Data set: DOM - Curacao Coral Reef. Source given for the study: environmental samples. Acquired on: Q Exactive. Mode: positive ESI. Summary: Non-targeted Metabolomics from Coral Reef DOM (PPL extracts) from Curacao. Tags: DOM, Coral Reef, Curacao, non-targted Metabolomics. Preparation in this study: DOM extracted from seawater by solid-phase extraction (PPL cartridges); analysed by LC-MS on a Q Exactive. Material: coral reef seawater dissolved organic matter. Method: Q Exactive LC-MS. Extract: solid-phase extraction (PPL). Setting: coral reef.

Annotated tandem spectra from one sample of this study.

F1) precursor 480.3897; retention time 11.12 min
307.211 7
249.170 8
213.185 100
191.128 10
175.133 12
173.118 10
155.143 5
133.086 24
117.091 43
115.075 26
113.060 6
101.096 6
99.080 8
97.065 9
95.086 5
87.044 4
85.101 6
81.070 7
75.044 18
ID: Fragment formulas: 213.185 C13H25O2+, 117.091 C6H13O2+, 115.075 C6H11O2+, 75.044 C3H7O2+. Ion C25H54NO7+, likely [M+NH4]+ of C25H50O7; structure open. Confidence 0.97.

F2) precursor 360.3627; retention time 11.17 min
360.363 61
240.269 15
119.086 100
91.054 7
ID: Fragments: 240.269 C16H34N+, 119.086 C9H11+, 91.054 C7H7+. Composition C25H46N+; not identified further. Likely class: Benzene and substituted derivatives. Confidence 1.00.

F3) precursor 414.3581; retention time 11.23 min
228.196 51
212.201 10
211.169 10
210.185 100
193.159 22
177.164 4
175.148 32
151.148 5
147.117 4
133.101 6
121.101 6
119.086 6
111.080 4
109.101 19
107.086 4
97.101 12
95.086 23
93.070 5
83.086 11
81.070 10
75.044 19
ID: Main product ions: 228.196 C13H26NO2+, 210.185 C13H24NO+, 175.148 C13H19+. Ion formula probably C24H48NO4+. Confidence 0.85.

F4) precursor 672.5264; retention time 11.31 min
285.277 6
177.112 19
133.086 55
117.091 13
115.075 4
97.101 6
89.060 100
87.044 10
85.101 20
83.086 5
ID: Assigned ions: 133.086 C6H13O3+, 89.060 C4H9O2+, 85.101 C6H13+. Ion C34H74NO11+, likely [M+NH4]+ of C34H70O11; structure open. Likely class: Organooxygen compounds. Confidence 0.97.
Possible structures for C34H70O11 [M+NH4]+ (probability): CCCCCCCCCCCCCCOCCOCCOCCOCCOCCOCCOCCOCCOCCOCCO: 50% | not listed: 50%

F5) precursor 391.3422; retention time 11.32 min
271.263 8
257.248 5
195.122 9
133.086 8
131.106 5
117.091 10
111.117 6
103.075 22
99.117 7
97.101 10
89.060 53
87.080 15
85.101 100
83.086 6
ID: Peaks explained: 195.122 C8H19O5+, 117.091 C6H13O2+, 103.075 C5H11O2+, 97.101 C7H13+, 87.080 C5H11O+, 85.101 C6H13+. Composition C22H47O5+; not identified further. Likely class: Organooxygen compounds. Confidence 1.00.

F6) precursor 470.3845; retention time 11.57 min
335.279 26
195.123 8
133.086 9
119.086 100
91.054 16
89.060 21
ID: Main product ions: 335.279 C18H39O5+, 195.123 C8H19O5+, 119.086 C9H11+, 91.054 C7H7+. Ion formula probably C27H52NO5+. Confidence 0.72.

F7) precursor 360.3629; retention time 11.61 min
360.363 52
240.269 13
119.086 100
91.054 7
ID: Assigned ions: 240.269 C16H34N+, 119.086 C9H11+, 91.054 C7H7+. Composition C25H46N+; not identified further. Likely class: Benzene and substituted derivatives. Confidence 1.00.

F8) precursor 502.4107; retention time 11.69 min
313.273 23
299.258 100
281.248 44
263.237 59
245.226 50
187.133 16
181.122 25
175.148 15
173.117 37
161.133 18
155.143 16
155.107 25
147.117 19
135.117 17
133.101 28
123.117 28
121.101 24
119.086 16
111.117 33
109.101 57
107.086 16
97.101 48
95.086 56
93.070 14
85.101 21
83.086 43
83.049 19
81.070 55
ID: Fragments: 299.258 C18H35O3+, 263.237 C18H31O+, 109.101 C8H13+. Ion formula probably C28H56NO6+. Confidence 0.86.

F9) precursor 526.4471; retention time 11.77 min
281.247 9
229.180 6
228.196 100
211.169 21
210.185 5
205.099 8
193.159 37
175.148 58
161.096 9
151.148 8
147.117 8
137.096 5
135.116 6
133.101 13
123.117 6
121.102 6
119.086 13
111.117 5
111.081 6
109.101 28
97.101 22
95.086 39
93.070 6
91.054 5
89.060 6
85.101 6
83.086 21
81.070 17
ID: Peaks explained: 228.196 C13H26NO2+, 193.159 C13H21O+, 175.148 C13H19+, 109.101 C8H13+, 97.101 C7H13+, 95.086 C7H11+. Formula only (level 4): ion C31H60NO5+; adduct uncertain.

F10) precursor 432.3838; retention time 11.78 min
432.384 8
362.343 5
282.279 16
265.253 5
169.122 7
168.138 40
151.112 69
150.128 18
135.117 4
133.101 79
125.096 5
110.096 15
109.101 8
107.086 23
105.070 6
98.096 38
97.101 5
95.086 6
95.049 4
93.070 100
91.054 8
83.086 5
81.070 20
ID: Peaks explained: 168.138 C10H18NO+, 151.112 C10H15O+, 133.101 C10H13+, 93.070 C7H9+. Ion C28H50NO2+, likely [M+H]+ of C28H49NO2; structure open. Confidence 0.77.

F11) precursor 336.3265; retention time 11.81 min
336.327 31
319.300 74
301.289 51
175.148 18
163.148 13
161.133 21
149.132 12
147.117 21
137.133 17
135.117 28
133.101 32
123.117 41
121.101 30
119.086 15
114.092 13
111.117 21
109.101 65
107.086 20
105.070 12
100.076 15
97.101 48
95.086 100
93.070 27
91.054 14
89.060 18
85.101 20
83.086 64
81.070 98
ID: Main product ions: 319.300 C22H39O+, 109.101 C8H13+, 95.086 C7H11+, 81.070 C6H9+. Ion C22H42NO+, likely [M+H]+ of C22H41NO; structure open. Confidence 0.95.

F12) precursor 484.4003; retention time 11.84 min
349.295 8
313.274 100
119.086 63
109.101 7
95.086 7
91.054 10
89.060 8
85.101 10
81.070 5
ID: Fragments: 349.295 C19H41O5+, 313.274 C19H37O3+, 119.086 C9H11+, 109.101 C8H13+, 91.054 C7H7+, 85.101 C6H13+. Composition C28H54NO5+; not identified further. Likely class: Benzene and substituted derivatives. Confidence 0.98.

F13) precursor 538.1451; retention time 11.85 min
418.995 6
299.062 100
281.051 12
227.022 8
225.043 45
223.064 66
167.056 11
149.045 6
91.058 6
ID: No annotation.

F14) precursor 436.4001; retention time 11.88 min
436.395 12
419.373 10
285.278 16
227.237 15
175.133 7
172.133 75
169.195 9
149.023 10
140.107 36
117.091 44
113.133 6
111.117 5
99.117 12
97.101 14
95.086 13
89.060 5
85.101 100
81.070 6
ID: Fragment formulas: 227.237 C15H31O+, 172.133 C9H18NO2+, 117.091 C6H13O2+, 97.101 C7H13+, 95.086 C7H11+, 85.101 C6H13+. Composition C24H54NO5+; not identified further. Likely class: Organooxygen compounds. Confidence 0.97.

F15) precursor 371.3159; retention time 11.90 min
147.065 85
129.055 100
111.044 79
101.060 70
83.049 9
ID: Main product ions: 147.065 C6H11O4+, 129.055 C6H9O3+, 111.044 C6H7O2+, 101.060 C5H9O2+. C22H42O4, seen as [M+H]+. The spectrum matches Di(2-ethylhexyl) adipate, C(CCC)C(CC)COC(=O)CCCCC(=O)OCC(CC)CCCC (MSI level 2). Class: Fatty Acyls.

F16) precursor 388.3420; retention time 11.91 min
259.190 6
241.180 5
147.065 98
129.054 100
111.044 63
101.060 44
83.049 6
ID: Main product ions: 259.190 C14H27O4+, 147.065 C6H11O4+, 129.054 C6H9O3+, 111.044 C6H7O2+, 101.060 C5H9O2+, 83.049 C5H7O+. Composition C22H46NO4+; not identified further. Likely class: Fatty Acyls. Confidence 1.00.

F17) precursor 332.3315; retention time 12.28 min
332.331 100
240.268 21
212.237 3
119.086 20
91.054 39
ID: Fragment formulas: 240.268 C16H34N+, 212.237 C14H30N+, 119.086 C9H11+, 91.054 C7H7+. Composition C23H42N+; not identified further. Likely class: Benzene and substituted derivatives. Confidence 1.00.

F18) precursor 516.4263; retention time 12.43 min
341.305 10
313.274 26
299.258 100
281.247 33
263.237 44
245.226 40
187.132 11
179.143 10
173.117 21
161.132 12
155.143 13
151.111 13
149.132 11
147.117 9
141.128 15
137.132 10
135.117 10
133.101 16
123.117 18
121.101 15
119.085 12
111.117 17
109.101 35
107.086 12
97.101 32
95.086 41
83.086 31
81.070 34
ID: Main product ions: 299.258 C18H35O3+, 263.237 C18H31O+, 245.226 C18H29+, 95.086 C7H11+. Ion C29H58NO6+, likely [M+NH4]+ of C29H54O6; structure open. Confidence 0.97.

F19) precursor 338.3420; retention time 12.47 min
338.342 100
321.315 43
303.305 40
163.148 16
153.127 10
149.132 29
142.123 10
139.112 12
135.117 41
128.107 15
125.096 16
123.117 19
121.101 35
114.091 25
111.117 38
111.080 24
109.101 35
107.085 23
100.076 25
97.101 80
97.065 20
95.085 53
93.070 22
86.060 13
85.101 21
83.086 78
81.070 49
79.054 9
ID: Fragments: 97.101 C7H13+, 83.086 C6H11+. Composition C22H44NO+; not identified further. Likely class: Fatty Acyls. May be an in-source fragment. Confidence 1.00.

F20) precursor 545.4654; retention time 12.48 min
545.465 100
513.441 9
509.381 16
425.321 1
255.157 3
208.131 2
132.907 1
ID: No confident match or formula.

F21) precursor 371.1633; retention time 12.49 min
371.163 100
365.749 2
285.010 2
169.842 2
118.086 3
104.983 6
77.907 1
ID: No annotation.

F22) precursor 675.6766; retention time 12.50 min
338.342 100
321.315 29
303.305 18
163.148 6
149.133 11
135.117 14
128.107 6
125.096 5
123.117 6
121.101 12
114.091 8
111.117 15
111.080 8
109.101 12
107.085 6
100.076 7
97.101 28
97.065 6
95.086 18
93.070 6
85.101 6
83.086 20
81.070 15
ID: Assigned ions: 338.342 C22H44NO+, 321.315 C22H41O+, 303.305 C22H39+, 97.101 C7H13+, 95.086 C7H11+, 83.086 C6H11+. Composition C44H87N2O2+; not identified further. Likely class: Fatty Acyls. Confidence 0.99.
